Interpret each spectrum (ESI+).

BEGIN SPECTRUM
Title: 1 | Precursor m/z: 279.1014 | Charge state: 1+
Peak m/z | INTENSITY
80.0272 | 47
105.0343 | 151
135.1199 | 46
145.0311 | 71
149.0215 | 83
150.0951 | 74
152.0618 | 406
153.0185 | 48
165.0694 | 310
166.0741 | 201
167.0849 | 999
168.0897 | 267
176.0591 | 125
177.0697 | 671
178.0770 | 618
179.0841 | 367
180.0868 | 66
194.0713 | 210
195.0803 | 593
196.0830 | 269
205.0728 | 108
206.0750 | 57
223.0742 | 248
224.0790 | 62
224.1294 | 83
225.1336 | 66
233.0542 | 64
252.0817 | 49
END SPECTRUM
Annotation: The ion is C18H15O3+. Retention 398 s.
Peaks:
  105.0343: C7H5O+
  165.0694: C13H9+
  167.0849: C13H11+
  177.0697: C14H9+
  179.0841: C14H11+
  195.0803: C14H11O+ (loss of C4H4O2)
  223.0742: C15H11O2+ (loss of C3H4O)
Possible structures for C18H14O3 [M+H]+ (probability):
  2-ethoxy-3-phenylnaphthalene-1,4-dione, CCOC1=C(c2ccccc2)C(=O)c2ccccc2C1=O: 0.29
  none of these: 0.71

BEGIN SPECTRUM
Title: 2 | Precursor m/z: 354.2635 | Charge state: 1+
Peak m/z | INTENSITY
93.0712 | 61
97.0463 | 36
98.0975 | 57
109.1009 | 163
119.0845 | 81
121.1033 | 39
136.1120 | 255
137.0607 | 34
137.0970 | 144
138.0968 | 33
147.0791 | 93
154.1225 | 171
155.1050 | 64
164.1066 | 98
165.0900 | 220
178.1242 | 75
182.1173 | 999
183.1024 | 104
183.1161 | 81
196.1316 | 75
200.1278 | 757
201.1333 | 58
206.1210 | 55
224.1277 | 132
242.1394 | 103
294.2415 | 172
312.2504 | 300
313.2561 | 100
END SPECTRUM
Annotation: The ion is C20H36NO4+. Retention 401 s.
Peaks:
  93.0712: C7H9+
  98.0975: C6H12N+
  109.1009: C8H13+
  119.0845: C9H11+
  136.1120: C9H14N+
  137.0970: C9H13O+
  147.0791: C10H11O+
  154.1225: C9H16NO+
  155.1050: C9H15O2+
  164.1066: C10H14NO+
  165.0900: C10H13O2+
  178.1242: C11H16NO+
  182.1173: C10H16NO2+
  183.1024: C10H15O3+
  183.1161: C14H15+
  196.1316: C11H18NO2+
  200.1278: C10H18NO3+
  224.1277: C12H18NO3+
  242.1394: C12H20NO4+
  294.2415: C18H32NO2+ (loss of C2H4O2)
  312.2504: C18H34NO3+ (loss of C2H2O)

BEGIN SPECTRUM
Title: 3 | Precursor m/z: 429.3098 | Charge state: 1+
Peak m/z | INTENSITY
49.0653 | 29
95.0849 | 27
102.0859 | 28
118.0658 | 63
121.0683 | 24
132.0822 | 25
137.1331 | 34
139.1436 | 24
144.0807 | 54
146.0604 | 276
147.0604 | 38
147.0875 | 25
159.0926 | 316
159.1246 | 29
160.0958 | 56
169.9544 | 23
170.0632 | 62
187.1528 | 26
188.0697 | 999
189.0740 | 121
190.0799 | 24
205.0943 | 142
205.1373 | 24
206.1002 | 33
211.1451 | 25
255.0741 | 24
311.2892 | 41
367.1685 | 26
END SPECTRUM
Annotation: C26H41N2O3+; most likely C26H40N2O3 as [M+H]+. No structure assigned. Class: Carboxylic acids and derivatives. Retention 470 s.
Peaks:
  118.0658: C8H8N+
  144.0807: C10H10N+
  146.0604: C9H8NO+
  159.0926: C10H11N2+
  188.0697: C11H10NO2+
Possible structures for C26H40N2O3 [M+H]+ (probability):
  3-(1H-indol-3-yl)-2-(pentadecanoylamino)propanoic acid, CCCCCCCCCCCCCCC(=O)NC(Cc1c[nH]c2ccccc12)C(=O)O (in silico): 0.12
  none of these: 0.88

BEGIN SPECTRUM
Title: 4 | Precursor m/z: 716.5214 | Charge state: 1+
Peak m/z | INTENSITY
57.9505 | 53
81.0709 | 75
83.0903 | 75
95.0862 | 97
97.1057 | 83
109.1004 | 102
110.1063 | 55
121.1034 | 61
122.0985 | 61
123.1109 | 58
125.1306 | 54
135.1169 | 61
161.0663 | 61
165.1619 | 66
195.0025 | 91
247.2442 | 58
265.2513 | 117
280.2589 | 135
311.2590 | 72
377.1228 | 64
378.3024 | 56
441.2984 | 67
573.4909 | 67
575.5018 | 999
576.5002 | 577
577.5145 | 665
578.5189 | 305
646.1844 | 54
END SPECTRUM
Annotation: [M+H]+ of PE 34:2, C39H74NO8P (rule-based lipid annotation). Retention 493 s.
Peaks:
  81.0709: C6H9+
  95.0862: C7H11+
  109.1004: C8H13+
  135.1169: C10H15+
  165.1619: C12H21+
  247.2442: C18H31+
  265.2513: C18H33O+
  311.2590: C19H35O3+
  378.3024: C23H40NO3+
  441.2984: C21H46O7P+
  573.4909: C37H65O4+
  575.5018: C37H67O4+
  576.5002: C36H66NO4+

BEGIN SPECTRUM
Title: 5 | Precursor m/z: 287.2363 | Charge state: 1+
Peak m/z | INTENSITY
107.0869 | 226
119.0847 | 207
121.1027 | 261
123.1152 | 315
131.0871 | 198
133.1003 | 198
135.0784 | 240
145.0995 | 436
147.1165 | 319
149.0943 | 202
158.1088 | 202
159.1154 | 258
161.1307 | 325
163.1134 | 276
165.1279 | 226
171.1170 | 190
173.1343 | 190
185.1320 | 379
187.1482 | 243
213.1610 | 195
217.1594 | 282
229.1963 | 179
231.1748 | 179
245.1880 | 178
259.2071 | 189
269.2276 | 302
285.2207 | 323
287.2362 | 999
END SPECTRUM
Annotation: The ion is C20H31O+. Retention 500 s.
Peaks:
  107.0869: C8H11+
  119.0847: C9H11+
  121.1027: C9H13+
  123.1152: C9H15+
  131.0871: C10H11+
  133.1003: C10H13+
  145.0995: C11H13+
  147.1165: C11H15+
  149.0943: C10H13O+
  159.1154: C12H15+
  161.1307: C12H17+
  163.1134: C11H15O+
  165.1279: C11H17O+
  171.1170: C13H15+
  173.1343: C13H17+
  185.1320: C14H17+
  187.1482: C14H19+
  217.1594: C15H21O+ (loss of C5H10)
  229.1963: C17H25+ (loss of C3H6O)
  231.1748: C16H23O+ (loss of C4H8)
  245.1880: C17H25O+ (loss of C3H6)
  259.2071: C18H27O+ (loss of C2H4)
  269.2276: C20H29+ (loss of H2O)
  287.2362: C20H31O+ (precursor)

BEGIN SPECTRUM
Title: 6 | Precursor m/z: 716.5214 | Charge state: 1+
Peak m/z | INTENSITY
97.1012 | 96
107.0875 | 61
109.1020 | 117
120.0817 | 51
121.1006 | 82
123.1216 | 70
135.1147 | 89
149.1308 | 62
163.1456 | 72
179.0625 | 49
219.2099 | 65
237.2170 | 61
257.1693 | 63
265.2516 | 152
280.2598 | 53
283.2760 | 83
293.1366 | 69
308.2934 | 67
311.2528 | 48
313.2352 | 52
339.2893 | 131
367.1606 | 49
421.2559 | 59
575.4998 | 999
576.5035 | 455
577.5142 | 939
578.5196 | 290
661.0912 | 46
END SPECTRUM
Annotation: phosphatidylethanolamine; PE 34:2; C39H74NO8P; [M+H]+. Only the total of carbons and double bonds is known. Retention 502 s.
Peaks:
  97.1012: C7H13+
  109.1020: C8H13+
  120.0817: C8H10N+
  121.1006: C9H13+
  149.1308: C11H17+
  219.2099: C16H27+
  265.2516: C18H33O+
  293.1366: C16H21O5+
  308.2934: C20H38NO+
  313.2352: C18H33O4+
  339.2893: C21H39O3+
  575.4998: C37H67O4+

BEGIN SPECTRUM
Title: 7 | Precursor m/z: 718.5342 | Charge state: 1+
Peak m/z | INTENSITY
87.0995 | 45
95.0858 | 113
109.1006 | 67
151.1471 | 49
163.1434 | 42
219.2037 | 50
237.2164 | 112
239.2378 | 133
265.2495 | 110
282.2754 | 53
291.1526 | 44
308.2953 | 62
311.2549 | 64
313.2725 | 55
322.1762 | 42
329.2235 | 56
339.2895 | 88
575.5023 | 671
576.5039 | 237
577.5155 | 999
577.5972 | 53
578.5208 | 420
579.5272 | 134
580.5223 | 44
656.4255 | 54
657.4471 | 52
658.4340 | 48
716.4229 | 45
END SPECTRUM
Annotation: Fragments are those of a phosphatidylethanolamine. Mass fits PE 34:1, C39H76NO8P, as [M+H]+. Retention 535 s.
Peaks:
  95.0858: C7H11+
  109.1006: C8H13+
  151.1471: C11H19+
  239.2378: C16H31O+
  308.2953: C20H38NO+
  311.2549: C19H35O3+
  313.2725: C19H37O3+
  322.1762: C14H29NO5P+
  339.2895: C21H39O3+
  577.5155: C37H69O4+

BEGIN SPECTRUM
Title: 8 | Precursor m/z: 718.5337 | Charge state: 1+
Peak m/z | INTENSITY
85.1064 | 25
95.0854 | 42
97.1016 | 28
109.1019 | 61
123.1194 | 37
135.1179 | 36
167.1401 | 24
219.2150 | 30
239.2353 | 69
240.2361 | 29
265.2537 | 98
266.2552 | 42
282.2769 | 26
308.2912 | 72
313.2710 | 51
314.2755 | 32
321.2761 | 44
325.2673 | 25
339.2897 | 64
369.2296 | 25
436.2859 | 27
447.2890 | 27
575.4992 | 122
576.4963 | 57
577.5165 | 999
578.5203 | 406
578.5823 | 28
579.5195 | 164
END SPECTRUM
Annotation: Level 3: PE 34:1 | C39H76NO8P | [M+H]+. Retention 563 s.
Peaks:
  95.0854: C7H11+
  109.1019: C8H13+
  239.2353: C16H31O+
  265.2537: C18H33O+
  313.2710: C19H37O3+
  321.2761: C21H37O2+
  339.2897: C21H39O3+
  577.5165: C37H69O4+

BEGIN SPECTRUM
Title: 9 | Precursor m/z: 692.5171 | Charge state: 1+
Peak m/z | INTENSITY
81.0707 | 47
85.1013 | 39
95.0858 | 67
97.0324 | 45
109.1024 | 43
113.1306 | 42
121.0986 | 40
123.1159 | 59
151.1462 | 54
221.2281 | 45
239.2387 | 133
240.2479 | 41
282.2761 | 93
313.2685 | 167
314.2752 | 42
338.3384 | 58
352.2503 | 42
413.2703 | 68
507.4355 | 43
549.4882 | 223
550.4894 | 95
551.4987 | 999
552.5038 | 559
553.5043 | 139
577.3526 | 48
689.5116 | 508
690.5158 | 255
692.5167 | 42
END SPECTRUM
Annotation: The ion is C37H75NO8P+. Retention 572 s.
Peaks:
  81.0707: C6H9+
  95.0858: C7H11+
  109.1024: C8H13+
  123.1159: C9H15+
  221.2281: C16H29+
  239.2387: C16H31O+
  282.2761: C18H36NO+
  338.3384: C22H44NO+
  352.2503: C20H34NO4+
  413.2703: C19H42O7P+
  507.4355: C32H59O4+
  549.4882: C35H65O4+
  692.5167: C37H75NO8P+ (precursor)

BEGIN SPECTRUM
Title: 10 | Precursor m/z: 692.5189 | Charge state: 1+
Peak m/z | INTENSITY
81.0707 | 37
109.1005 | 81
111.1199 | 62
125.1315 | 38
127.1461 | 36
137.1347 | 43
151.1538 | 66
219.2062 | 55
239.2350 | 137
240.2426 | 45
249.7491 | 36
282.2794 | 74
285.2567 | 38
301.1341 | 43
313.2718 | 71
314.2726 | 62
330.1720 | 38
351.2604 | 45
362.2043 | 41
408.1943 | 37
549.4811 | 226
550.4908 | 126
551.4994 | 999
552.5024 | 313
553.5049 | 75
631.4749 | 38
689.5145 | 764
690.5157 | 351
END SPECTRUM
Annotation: Lipid: PE 32:0 (C37H74NO8P, [M+H]+). Retention 573 s.
Peaks:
  109.1005: C8H13+
  239.2350: C16H31O+
  282.2794: C18H36NO+
  313.2718: C19H37O3+
  550.4908: C31H69NO4P+

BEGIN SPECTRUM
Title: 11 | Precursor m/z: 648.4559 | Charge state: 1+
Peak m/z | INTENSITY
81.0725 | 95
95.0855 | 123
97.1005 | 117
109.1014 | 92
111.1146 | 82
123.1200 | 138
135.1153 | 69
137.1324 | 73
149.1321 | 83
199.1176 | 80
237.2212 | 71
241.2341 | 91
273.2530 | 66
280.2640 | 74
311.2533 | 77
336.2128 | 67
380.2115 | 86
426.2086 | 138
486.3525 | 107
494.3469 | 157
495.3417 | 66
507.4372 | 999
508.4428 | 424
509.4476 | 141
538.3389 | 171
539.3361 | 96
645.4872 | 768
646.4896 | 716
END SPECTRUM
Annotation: PE 29:1, C34H66NO8P, [M+H]+; phosphatidylethanolamine by its class-specific fragments. Retention 574 s.
Peaks:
  95.0855: C7H11+
  97.1005: C7H13+
  109.1014: C8H13+
  135.1153: C10H15+
  137.1324: C10H17+
  149.1321: C11H17+
  237.2212: C16H29O+
  280.2640: C18H34NO+
  486.3525: C23H53NO7P+
  495.3417: C25H52O7P+
  507.4372: C32H59O4+

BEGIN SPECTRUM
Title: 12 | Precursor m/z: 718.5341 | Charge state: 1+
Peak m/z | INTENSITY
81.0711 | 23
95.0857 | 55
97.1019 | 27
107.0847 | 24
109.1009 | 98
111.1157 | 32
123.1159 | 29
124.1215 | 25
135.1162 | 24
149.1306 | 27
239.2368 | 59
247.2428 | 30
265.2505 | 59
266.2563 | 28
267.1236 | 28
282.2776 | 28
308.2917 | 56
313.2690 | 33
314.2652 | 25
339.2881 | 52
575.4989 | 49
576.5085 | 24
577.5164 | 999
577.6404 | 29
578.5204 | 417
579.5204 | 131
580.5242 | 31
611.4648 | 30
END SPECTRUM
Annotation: Fragments are those of a phosphatidylethanolamine. Mass fits PE 34:1, C39H76NO8P, as [M+H]+. Only the total of carbons and double bonds is known. Retention 577 s.
Peaks:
  95.0857: C7H11+
  109.1009: C8H13+
  239.2368: C16H31O+
  265.2505: C18H33O+
  308.2917: C20H38NO+
  339.2881: C21H39O3+
  577.5164: C37H69O4+

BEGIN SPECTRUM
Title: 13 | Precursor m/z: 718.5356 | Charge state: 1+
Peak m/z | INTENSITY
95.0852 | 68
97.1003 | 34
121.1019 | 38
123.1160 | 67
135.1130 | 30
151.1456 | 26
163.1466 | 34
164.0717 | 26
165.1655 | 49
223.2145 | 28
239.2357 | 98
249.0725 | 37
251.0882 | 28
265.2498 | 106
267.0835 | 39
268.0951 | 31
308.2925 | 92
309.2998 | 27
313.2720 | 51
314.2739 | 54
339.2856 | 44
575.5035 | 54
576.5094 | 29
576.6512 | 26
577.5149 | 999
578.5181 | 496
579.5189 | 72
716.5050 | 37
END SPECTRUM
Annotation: phosphatidylethanolamine; PE 34:1; C39H76NO8P; [M+H]+. Retention 593 s.
Peaks:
  95.0852: C7H11+
  123.1160: C9H15+
  165.1655: C12H21+
  239.2357: C16H31O+
  265.2498: C18H33O+
  308.2925: C20H38NO+
  313.2720: C19H37O3+
  575.5035: C37H67O4+

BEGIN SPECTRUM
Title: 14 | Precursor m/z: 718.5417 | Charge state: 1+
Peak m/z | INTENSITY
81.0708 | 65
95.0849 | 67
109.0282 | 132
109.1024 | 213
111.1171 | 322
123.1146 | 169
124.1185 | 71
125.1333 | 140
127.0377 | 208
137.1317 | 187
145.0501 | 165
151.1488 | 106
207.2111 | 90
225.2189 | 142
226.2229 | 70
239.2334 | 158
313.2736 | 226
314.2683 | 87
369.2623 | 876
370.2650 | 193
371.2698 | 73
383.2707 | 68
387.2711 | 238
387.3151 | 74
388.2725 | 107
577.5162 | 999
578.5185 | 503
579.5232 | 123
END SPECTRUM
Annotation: [M+H]+ of PE 34:1, C39H76NO8P (rule-based lipid annotation). Only the total of carbons and double bonds is known. Retention 608 s.
Peaks:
  81.0708: C6H9+
  95.0849: C7H11+
  109.0282: C6H5O2+
  109.1024: C8H13+
  111.1171: C8H15+
  125.1333: C9H17+
  127.0377: C6H7O3+
  137.1317: C10H17+
  145.0501: C6H9O4+
  151.1488: C11H19+
  207.2111: C15H27+
  225.2189: C15H29O+
  313.2736: C19H37O3+
  314.2683: C18H36NO3+
  577.5162: C37H69O4+
  578.5185: C36H68NO4+

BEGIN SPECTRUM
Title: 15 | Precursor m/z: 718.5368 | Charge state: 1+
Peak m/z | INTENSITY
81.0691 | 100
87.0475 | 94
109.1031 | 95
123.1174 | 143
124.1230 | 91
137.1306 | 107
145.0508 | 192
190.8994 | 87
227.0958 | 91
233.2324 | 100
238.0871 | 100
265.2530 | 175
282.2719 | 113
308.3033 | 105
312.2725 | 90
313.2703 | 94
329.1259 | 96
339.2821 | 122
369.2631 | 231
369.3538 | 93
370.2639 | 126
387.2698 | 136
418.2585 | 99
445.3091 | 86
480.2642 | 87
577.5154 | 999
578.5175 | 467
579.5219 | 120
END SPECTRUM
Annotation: phosphatidylethanolamine; PE 34:1; C39H76NO8P; [M+H]+. Sum composition; the individual chains are not resolved. Retention 628 s.
Peaks:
  81.0691: C6H9+
  109.1031: C8H13+
  123.1174: C9H15+
  145.0508: C6H9O4+
  238.0871: C15H12NO2+
  265.2530: C18H33O+
  312.2725: C22H34N+
  313.2703: C19H37O3+
  369.2631: C21H37O5+
  369.3538: C27H45+
  418.2585: C17H41NO8P+
  445.3091: C24H46O5P+
  577.5154: C37H69O4+

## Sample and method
Source given for the study: environmental samples
Acquired on: maXis
Preparation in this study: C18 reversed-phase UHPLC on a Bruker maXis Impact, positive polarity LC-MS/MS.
Material: bacterial isolate
Setting: cave
Dataset: Cave Bacteria Metabolic Profiling
